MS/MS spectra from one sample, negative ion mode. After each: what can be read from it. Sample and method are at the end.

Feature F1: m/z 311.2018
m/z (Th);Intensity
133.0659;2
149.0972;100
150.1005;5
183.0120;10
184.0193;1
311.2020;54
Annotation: Ion C21H27O2-, likely [M-H]- of C21H28O2; structure open. Class: Benzene and substituted derivatives. CE 27.5.
Chance of each structure for C21H28O2 [M-H]-: 4-tert-butyl-2-[(5-tert-butyl-2-hydroxyphenyl)methyl]phenol, CC(C)(C)c1ccc(O)c(Cc2cc(C(C)(C)C)ccc2O)c1 0.13; Cc1ccc(C(C)C)c(O)c1Cc1c(C)ccc(C(C)C)c1O 0.09; 2-tert-butyl-6-[(3-tert-butyl-2-hydroxyphenyl)methyl]phenol, CC(C)(C)c1cccc(Cc2cccc(C(C)(C)C)c2O)c1O 0.05; 4-butan-2-yl-2-[(5-butan-2-yl-2-hydroxyphenyl)methyl]phenol, CCC(C)c1ccc(O)c(Cc2cc(C(C)CC)ccc2O)c1 0.04; Cc1cc(Cc2cc(C)c(C(C)C)cc2O)c(O)cc1C(C)C 0.03; not listed 0.66
Peaks: 311.2020 = precursor; 149.0972 = C10H13O-

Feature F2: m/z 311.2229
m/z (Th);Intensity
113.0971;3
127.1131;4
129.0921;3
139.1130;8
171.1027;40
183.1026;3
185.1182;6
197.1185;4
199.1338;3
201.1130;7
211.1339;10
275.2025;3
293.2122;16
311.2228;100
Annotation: Ion formula C18H31O4-; adduct and structure open. CE 27.5.
Peaks: 311.2228 = precursor; 293.2122 = C18H29O3- (loss of H2O); 275.2025 = C18H27O2- (loss of 2 H2O); 211.1339 = C12H19O3-; 201.1130 = C10H17O4-; 199.1338 = C11H19O3-; 197.1185 = C11H17O3-; 185.1182 = C10H17O3-; 183.1026 = C10H15O3-; 171.1027 = C9H15O3-; 139.1130 = C9H15O-; 129.0921 = C7H13O2-; 127.1131 = C8H15O-; 113.0971 = C7H13O-

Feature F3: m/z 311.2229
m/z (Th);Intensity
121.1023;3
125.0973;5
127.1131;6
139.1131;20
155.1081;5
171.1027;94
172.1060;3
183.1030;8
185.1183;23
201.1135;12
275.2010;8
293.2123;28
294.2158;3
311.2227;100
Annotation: Ion formula C18H31O4-; adduct and structure open. CE 27.5.
Peaks: 311.2227 = precursor; 293.2123 = C18H29O3- (loss of H2O); 201.1135 = C10H17O4-; 185.1183 = C10H17O3-; 183.1030 = C10H15O3-; 171.1027 = C9H15O3-; 155.1081 = C9H15O2-; 139.1131 = C9H15O-; 127.1131 = C8H15O-; 125.0973 = C8H13O-

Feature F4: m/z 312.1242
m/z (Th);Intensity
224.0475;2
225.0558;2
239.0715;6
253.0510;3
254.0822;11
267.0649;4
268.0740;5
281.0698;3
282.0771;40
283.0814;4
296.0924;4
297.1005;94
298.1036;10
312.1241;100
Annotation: Ion C18H18NO4-, likely [M-H]- of C18H19NO4; structure open. CE 27.5.
Peaks: 312.1241 = precursor; 297.1005 = C17H15NO4-•; 282.0771 = C16H12NO4- (loss of C2H6); 254.0822 = C15H12NO3- (loss of C3H6O); 239.0715 = C15H11O3- (loss of C3H7NO)

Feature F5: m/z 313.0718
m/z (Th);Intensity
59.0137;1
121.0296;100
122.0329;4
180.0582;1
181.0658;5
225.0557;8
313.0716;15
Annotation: Ion C17H13O6-, likely [M-H]- of C17H14O6; structure open. CE 27.5.
Peaks: 313.0716 = precursor; 225.0557 = C14H9O3- (loss of C3H4O3); 181.0658 = C13H9O-; 121.0296 = C7H5O2-

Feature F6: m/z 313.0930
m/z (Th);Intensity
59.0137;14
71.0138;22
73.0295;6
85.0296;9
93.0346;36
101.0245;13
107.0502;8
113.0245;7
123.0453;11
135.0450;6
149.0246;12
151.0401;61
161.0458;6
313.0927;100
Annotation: Ion C14H17O8-, likely [M-H]- of C14H18O8; structure open. Class: Organooxygen compounds. CE 27.5.
Peaks: 313.0927 = precursor; 161.0458 = C6H9O5-; 151.0401 = C8H7O3-; 149.0246 = C8H5O3-; 135.0450 = C8H7O2-; 123.0453 = C7H7O2-; 113.0245 = C5H5O3-; 107.0502 = C7H7O-; 101.0245 = C4H5O3-; 93.0346 = C6H5O-; 85.0296 = C4H5O2-; 73.0295 = C3H5O2-; 71.0138 = C3H3O2-; 59.0137 = C2H3O2-

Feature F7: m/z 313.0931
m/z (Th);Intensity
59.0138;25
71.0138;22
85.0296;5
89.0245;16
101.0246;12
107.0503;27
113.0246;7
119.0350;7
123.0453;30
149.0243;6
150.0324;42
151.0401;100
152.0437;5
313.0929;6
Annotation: Ion C14H17O8-, likely [M-H]- of C14H18O8; structure open. Class: Organooxygen compounds. CE 27.5.
Peaks: 313.0929 = precursor; 151.0401 = C8H7O3-; 150.0324 = C8H6O3-•; 149.0243 = C8H5O3-; 123.0453 = C7H7O2-; 119.0350 = C4H7O4-; 113.0246 = C5H5O3-; 107.0503 = C7H7O-; 101.0246 = C4H5O3-; 89.0245 = C3H5O3-; 85.0296 = C4H5O2-; 71.0138 = C3H3O2-; 59.0138 = C2H3O2-

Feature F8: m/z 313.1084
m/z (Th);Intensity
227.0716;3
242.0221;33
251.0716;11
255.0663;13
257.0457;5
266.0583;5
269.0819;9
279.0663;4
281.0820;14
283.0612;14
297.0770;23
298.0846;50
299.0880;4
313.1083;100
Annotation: Ion C18H17O5-, likely [M-H]- of C18H18O5; structure open. CE 27.5.
Peaks: 313.1083 = precursor; 298.0846 = C17H14O5-•; 297.0770 = C17H13O5- (loss of CH4); 283.0612 = C16H11O5- (loss of C2H6); 281.0820 = C17H13O4- (loss of CH4O); 279.0663 = C17H11O4- (loss of CH6O); 269.0819 = C16H13O4- (loss of C2H4O); 257.0457 = C14H9O5- (loss of C4H8); 255.0663 = C15H11O4- (loss of C3H6O); 251.0716 = C16H11O3- (loss of C2H6O2); 227.0716 = C14H11O3- (loss of C4H6O2)

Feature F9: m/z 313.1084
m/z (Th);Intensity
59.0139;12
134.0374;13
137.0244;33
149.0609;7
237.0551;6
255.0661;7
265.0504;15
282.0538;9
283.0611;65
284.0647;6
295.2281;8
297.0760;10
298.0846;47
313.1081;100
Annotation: Ion C18H17O5-, likely [M-H]- of C18H18O5; structure open. CE 27.5.
Peaks: 313.1081 = precursor; 298.0846 = C17H14O5-•; 283.0611 = C16H11O5- (loss of C2H6); 265.0504 = C16H9O4- (loss of C2H8O); 255.0661 = C15H11O4- (loss of C3H6O); 149.0609 = C9H9O2-; 137.0244 = C7H5O3-; 134.0374 = C8H6O2-•; 59.0139 = C2H3O2-

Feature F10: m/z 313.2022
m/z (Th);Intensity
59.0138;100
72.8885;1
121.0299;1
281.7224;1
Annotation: Ion C17H29O5-, likely [M-H]- of C17H30O5; structure open. CE 27.5.
Peaks: 59.0138 = C2H3O2-

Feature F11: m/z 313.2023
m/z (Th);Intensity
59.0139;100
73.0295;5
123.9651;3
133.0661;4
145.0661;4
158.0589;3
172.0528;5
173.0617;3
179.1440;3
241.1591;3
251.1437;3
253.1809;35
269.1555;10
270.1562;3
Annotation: Ion formula C17H29O5-; adduct and structure open. CE 27.5.
Peaks: 253.1809 = C15H25O3- (loss of C2H4O2); 73.0295 = C3H5O2-; 59.0139 = C2H3O2-

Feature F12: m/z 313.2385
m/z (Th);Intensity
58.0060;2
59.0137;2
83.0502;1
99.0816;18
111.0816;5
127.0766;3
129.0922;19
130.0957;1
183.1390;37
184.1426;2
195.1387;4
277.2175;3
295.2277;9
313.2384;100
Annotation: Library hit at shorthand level: FA 18:1;O2 | C18H34O4 | [M-H]-. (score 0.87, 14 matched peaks). CE 27.5.
Peaks: 313.2384 = precursor; 295.2277 = C18H31O3- (loss of H2O); 277.2175 = C18H29O2- (loss of 2 H2O); 195.1387 = C12H19O2-; 183.1390 = C11H19O2-; 129.0922 = C7H13O2-; 127.0766 = C7H11O2-; 99.0816 = C6H11O-

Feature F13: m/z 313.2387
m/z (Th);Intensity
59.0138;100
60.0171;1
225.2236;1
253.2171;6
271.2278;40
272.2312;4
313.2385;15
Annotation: Ion C18H33O4-, likely [M-H]- of C18H34O4; structure open. Class: Fatty Acyls. CE 27.5.
Chance of each structure for C18H34O4 [M-H]-: 11-acetyloxyhexadecanoic acid, CCCCCC(CCCCCCCCCC(=O)O)OC(C)=O 0.10; 8-acetyloxyhexadecanoic acid, CCCCCCCCC(CCCCCCC(=O)O)OC(C)=O 0.10; 7-acetyloxyhexadecanoic acid, CCCCCCCCCC(CCCCCC(=O)O)OC(C)=O 0.08; 9-acetyloxyhexadecanoic acid, CCCCCCCC(CCCCCCCC(=O)O)OC(C)=O 0.07; not listed 0.65
Peaks: 313.2385 = precursor; 271.2278 = C16H31O3- (loss of C2H2O); 253.2171 = C16H29O2- (loss of C2H4O2); 59.0138 = C2H3O2-

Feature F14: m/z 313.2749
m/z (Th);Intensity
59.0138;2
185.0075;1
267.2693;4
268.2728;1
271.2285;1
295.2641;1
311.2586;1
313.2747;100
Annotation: Ion formula C19H37O3-; adduct and structure open. CE 27.5.
Peaks: 313.2747 = precursor; 295.2641 = C19H35O2- (loss of H2O); 271.2285 = C16H31O3- (loss of C3H6); 267.2693 = C18H35O- (loss of CH2O2); 59.0138 = C2H3O2-

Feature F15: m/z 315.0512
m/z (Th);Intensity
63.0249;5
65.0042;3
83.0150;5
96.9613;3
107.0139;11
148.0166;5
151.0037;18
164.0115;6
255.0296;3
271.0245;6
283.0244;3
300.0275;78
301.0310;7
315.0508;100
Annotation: C16H12O7, seen as [M-H]-. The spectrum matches Isorhamnetin, COc1cc(-c2oc3cc(O)cc(O)c3c(=O)c2O)ccc1O (MSI level 2). Could also be Tamarixetin (COc1ccc(-c2oc3cc(O)cc(O)c3c(=O)c2O)cc1O). CE 27.5.
Peaks: 315.0508 = precursor; 300.0275 = C15H8O7-•; 83.0150 = C4H3O2-; 65.0042 = C4HO-; 63.0249 = C5H3-

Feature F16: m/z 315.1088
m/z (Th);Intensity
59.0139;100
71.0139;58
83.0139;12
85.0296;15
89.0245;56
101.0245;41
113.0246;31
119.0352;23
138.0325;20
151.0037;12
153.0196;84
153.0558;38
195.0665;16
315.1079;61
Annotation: Ion C14H19O8-, likely [M-H]- of C14H20O8; structure open. CE 27.5.
Peaks: 315.1079 = precursor; 195.0665 = C10H11O4-; 153.0558 = C8H9O3-; 153.0196 = C7H5O4-; 138.0325 = C7H6O3-•; 119.0352 = C4H7O4-; 113.0246 = C5H5O3-; 101.0245 = C4H5O3-; 89.0245 = C3H5O3-; 85.0296 = C4H5O2-; 83.0139 = C4H3O2-; 71.0139 = C3H3O2-; 59.0139 = C2H3O2-

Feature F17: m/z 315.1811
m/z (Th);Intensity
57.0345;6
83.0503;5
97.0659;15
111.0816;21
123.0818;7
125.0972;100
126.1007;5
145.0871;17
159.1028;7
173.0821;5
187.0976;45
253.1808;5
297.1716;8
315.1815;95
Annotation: Ion C16H27O6-, likely [M-H]- of C16H28O6; structure open. Class: Fatty Acyls. CE 27.5.
Chance of each structure for C16H28O6 [M-H]-: O=C(O)CCCCCC1COOC2(CCCCCC2)OOC1 0.07; O=C(O)CCCCCCCC(=O)OCCCCCCC(=O)O (in silico) 0.05; not listed 0.88
Peaks: 315.1815 = precursor; 297.1716 = C16H25O5- (loss of H2O); 253.1808 = C15H25O3- (loss of CH2O3); 187.0976 = C9H15O4-; 173.0821 = C8H13O4-; 159.1028 = C8H15O3-; 145.0871 = C7H13O3-; 125.0972 = C8H13O-; 123.0818 = C8H11O-; 111.0816 = C7H11O-; 97.0659 = C6H9O-; 83.0503 = C5H7O-; 57.0345 = C3H5O-

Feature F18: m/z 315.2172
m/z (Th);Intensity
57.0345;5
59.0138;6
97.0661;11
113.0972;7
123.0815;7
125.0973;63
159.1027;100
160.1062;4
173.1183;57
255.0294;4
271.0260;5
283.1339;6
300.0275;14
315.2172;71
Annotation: Ion C17H31O5-, likely [M-H]- of C17H32O5; structure open. CE 27.5.
Peaks: 315.2172 = precursor; 173.1183 = C9H17O3-; 159.1027 = C8H15O3-; 125.0973 = C8H13O-; 123.0815 = C8H11O-; 113.0972 = C7H13O-; 97.0661 = C6H9O-; 59.0138 = C2H3O2-; 57.0345 = C3H5O-

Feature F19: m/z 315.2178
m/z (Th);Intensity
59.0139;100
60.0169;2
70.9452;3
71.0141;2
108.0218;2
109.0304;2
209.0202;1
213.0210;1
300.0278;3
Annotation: Ion formula C17H31O5-; adduct and structure open. CE 27.5.
Peaks: 59.0139 = C2H3O2-

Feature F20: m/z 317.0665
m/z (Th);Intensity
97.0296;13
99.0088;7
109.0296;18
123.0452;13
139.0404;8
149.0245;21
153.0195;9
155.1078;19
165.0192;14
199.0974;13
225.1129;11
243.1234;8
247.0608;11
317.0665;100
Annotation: Ion C16H13O7-, likely [M-H]- of C16H14O7; structure open. CE 27.5.
Chance of each structure for C16H14O7 [M-H]-: O=Cc1c(O)cc(O)c2c1OC(c1ccc(O)c(O)c1)C(O)C2 0.15; O=Cc1c(O)cc2c(c1O)CC(O)C(c1ccc(O)c(O)c1)O2 0.07; not listed 0.78
Peaks: 317.0665 = precursor; 165.0192 = C8H5O4-; 153.0195 = C7H5O4-; 149.0245 = C8H5O3-; 139.0404 = C7H7O3-; 123.0452 = C7H7O2-; 109.0296 = C6H5O2-; 99.0088 = C4H3O3-; 97.0296 = C5H5O2-

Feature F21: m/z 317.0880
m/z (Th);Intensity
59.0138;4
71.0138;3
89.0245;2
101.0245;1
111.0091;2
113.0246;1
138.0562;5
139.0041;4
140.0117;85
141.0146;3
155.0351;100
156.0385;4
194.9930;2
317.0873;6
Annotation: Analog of 2-(3-hydroxy-5-methoxyphenoxy)-6-(hydroxymethyl)oxane-3,4,5-triol (COc1cc(O)cc(OC2OC(CO)C(O)C(O)C2O)c1); mass difference +15.9949, +O. So [M-H]- of C13H18O9. Reads as an extra oxygen (hydroxylated or oxidized form). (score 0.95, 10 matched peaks). CE 27.5.
Peaks: 317.0873 = precursor; 155.0351 = C7H7O4-; 140.0117 = C6H4O4-•; 113.0246 = C5H5O3-; 111.0091 = C5H3O3-; 101.0245 = C4H5O3-; 89.0245 = C3H5O3-; 71.0138 = C3H3O2-; 59.0138 = C2H3O2-

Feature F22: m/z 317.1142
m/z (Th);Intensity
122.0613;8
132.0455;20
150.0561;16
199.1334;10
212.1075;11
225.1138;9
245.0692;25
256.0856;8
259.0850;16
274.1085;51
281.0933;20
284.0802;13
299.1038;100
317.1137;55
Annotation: Ion C16H17N2O5-, likely [M-H]- of C16H18N2O5; structure open. CE 27.5.
Peaks: 317.1137 = precursor; 299.1038 = C16H15N2O4- (loss of H2O); 284.0802 = C15H12N2O4-•; 281.0933 = C16H13N2O3- (loss of 2 H2O); 274.1085 = C15H16NO4- (loss of HNCO); 259.0850 = C14H13NO4-•; 245.0692 = C13H11NO4-•; 150.0561 = C8H8NO2-; 132.0455 = C8H6NO-; 122.0613 = C7H8NO-

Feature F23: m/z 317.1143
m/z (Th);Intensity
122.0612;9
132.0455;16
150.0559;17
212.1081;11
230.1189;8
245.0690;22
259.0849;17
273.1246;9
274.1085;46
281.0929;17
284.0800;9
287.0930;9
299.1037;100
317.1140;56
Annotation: Ion C16H17N2O5-, likely [M-H]- of C16H18N2O5; structure open. CE 27.5.
Peaks: 317.1140 = precursor; 299.1037 = C16H15N2O4- (loss of H2O); 281.0929 = C16H13N2O3- (loss of 2 H2O); 274.1085 = C15H16NO4- (loss of HNCO); 273.1246 = C15H17N2O3- (loss of CO2); 259.0849 = C14H13NO4-•; 245.0690 = C13H11NO4-•; 230.1189 = C14H16NO2- (loss of C2HNO3); 212.1081 = C14H14NO-; 150.0559 = C8H8NO2-; 132.0455 = C8H6NO-; 122.0612 = C7H8NO-

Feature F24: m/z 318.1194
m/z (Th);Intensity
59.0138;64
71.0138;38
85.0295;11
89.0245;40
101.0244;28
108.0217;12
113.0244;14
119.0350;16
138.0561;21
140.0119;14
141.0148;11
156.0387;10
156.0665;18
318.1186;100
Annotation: Ion formula C13H20NO8-; adduct and structure open. CE 27.5.
Peaks: 318.1186 = precursor; 156.0665 = C7H10NO3-; 140.0119 = C6H4O4-•; 138.0561 = C7H8NO2-; 119.0350 = C4H7O4-; 113.0244 = C5H5O3-; 108.0217 = C6H4O2-•; 101.0244 = C4H5O3-; 89.0245 = C3H5O3-; 85.0295 = C4H5O2-; 71.0138 = C3H3O2-; 59.0138 = C2H3O2-

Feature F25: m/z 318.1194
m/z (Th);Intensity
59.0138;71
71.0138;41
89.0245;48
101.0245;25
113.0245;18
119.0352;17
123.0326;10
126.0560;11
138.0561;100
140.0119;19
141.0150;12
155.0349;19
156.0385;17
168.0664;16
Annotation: Ion formula C13H20NO8-; adduct and structure open. CE 27.5.
Peaks: 168.0664 = C8H10NO3-; 155.0349 = C7H7O4-; 140.0119 = C6H4O4-•; 138.0561 = C7H8NO2-; 126.0560 = C6H8NO2-; 123.0326 = C6H5NO2-•; 119.0352 = C4H7O4-; 113.0245 = C5H5O3-; 101.0245 = C4H5O3-; 89.0245 = C3H5O3-; 71.0138 = C3H3O2-; 59.0138 = C2H3O2-

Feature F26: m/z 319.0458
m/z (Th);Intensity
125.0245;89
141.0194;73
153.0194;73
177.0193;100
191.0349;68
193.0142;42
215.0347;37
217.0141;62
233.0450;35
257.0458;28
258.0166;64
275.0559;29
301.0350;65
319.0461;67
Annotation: Ion formula C15H11O8-; adduct and structure open. CE 27.5.
Peaks: 319.0461 = precursor; 275.0559 = C14H11O6- (loss of CO2); 257.0458 = C14H9O5- (loss of CH2O3); 215.0347 = C12H7O4-; 193.0142 = C9H5O5-; 191.0349 = C10H7O4-; 177.0193 = C9H5O4-; 153.0194 = C7H5O4-; 141.0194 = C6H5O4-; 125.0245 = C6H5O3-

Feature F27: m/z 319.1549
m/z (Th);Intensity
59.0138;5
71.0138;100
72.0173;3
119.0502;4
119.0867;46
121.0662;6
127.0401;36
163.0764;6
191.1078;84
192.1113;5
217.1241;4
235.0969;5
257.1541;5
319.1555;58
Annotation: Tentative composition C18H23O5-. CE 27.5.
Peaks: 319.1555 = precursor; 191.1078 = C12H15O2-; 163.0764 = C10H11O2-; 127.0401 = C6H7O3-; 121.0662 = C8H9O-; 119.0867 = C9H11-; 71.0138 = C3H3O2-; 59.0138 = C2H3O2-

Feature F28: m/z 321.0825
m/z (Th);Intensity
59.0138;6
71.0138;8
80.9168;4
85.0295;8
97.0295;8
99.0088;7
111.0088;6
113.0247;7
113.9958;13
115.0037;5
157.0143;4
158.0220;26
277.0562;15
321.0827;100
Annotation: Ion C12H17O10-, likely [M-H]- of C12H18O10; structure open. Class: Organooxygen compounds. CE 27.5.
Peaks: 321.0827 = precursor; 158.0220 = C6H6O5-•; 157.0143 = C6H5O5-; 115.0037 = C4H3O4-; 113.9958 = C4H2O4-•; 113.0247 = C5H5O3-; 111.0088 = C5H3O3-; 99.0088 = C4H3O3-; 97.0295 = C5H5O2-; 85.0295 = C4H5O2-; 71.0138 = C3H3O2-; 59.0138 = C2H3O2-

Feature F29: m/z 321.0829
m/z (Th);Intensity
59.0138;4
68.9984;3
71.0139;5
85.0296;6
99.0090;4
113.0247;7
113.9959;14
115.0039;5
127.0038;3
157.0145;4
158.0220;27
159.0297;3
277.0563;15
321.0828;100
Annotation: Ion C12H17O10-, likely [M-H]- of C12H18O10; structure open. Class: Organooxygen compounds. CE 27.5.
Peaks: 321.0828 = precursor; 277.0563 = C10H13O9- (loss of C2H4O); 159.0297 = C6H7O5-; 158.0220 = C6H6O5-•; 157.0145 = C6H5O5-; 127.0038 = C5H3O4-; 115.0039 = C4H3O4-; 113.9959 = C4H2O4-•; 113.0247 = C5H5O3-; 99.0090 = C4H3O3-; 85.0296 = C4H5O2-; 71.0139 = C3H3O2-; 68.9984 = C3HO2-; 59.0138 = C2H3O2-

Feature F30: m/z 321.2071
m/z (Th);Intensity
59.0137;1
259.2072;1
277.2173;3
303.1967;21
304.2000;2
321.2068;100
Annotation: Ion C19H29O4-, likely [M-H]- of C19H30O4; structure open. CE 27.5.
Peaks: 321.2068 = precursor; 303.1967 = C19H27O3- (loss of H2O); 277.2173 = C18H29O2- (loss of CO2); 259.2072 = C18H27O- (loss of CH2O3); 59.0137 = C2H3O2-

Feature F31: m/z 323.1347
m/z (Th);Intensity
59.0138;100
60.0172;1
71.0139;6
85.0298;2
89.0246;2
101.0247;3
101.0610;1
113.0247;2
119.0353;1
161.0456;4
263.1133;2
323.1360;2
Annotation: Ion formula C13H23O9-; adduct and structure open. CE 27.5.
Peaks: 323.1360 = precursor; 71.0139 = C3H3O2-; 59.0138 = C2H3O2-

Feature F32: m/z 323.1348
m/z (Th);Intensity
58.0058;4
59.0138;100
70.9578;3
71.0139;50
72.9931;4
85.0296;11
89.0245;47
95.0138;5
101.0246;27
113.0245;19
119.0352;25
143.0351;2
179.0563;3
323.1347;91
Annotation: Ion formula C13H23O9-; adduct and structure open. CE 27.5.
Peaks: 323.1347 = precursor; 119.0352 = C4H7O4-; 113.0245 = C5H5O3-; 101.0246 = C4H5O3-; 95.0138 = C5H3O2-; 89.0245 = C3H5O3-; 85.0296 = C4H5O2-; 72.9931 = C2HO3-; 71.0139 = C3H3O2-; 59.0138 = C2H3O2-

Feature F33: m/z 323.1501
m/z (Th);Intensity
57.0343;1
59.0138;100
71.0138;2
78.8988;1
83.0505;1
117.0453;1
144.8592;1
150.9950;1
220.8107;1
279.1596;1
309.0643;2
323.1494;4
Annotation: Ion C17H23O6-, likely [M-H]- of C17H24O6; structure open. CE 27.5.
Peaks: 323.1494 = precursor; 59.0138 = C2H3O2-

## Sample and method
Study organism: Laurus nobilis
MS platform: Q Exactive
Project: Reference metabolome of Laurus nobilis, several tissues, redundant spectra removed
